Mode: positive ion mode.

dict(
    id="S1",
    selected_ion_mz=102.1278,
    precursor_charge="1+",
    peaks={41.0391: (7.3, "C3H5+"), 44.0494: (10.9, "C2H6N+"), 46.0654: (34.6, "C2H8N+"), 57.0703: (5.3, "C4H9+"), 58.0654: (100.0, "C3H8N+"), 72.0813: (7.0, "C4H10N+"), 72.9370: 4.1, 74.0965: (53.0, "C4H12N+"), 102.1280: (48.5, "C6H16N+ precursor")}
)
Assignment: Composition C6H16N+; not identified further. Likely class: Organonitrogen compounds.

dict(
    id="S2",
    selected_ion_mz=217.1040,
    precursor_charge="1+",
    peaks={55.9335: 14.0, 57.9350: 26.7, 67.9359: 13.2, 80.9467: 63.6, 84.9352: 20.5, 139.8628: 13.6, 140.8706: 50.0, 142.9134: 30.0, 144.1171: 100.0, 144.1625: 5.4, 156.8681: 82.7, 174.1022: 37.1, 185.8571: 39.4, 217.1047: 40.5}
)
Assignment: Not annotated.

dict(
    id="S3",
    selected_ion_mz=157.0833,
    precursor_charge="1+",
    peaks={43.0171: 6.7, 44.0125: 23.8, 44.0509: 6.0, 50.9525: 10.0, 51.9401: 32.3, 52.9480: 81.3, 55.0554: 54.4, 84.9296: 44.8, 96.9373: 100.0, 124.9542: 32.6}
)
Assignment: No annotation.

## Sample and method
Sample origin: Homo sapiens
Acquired on: 6545 Q-TOF LC/MS
Study: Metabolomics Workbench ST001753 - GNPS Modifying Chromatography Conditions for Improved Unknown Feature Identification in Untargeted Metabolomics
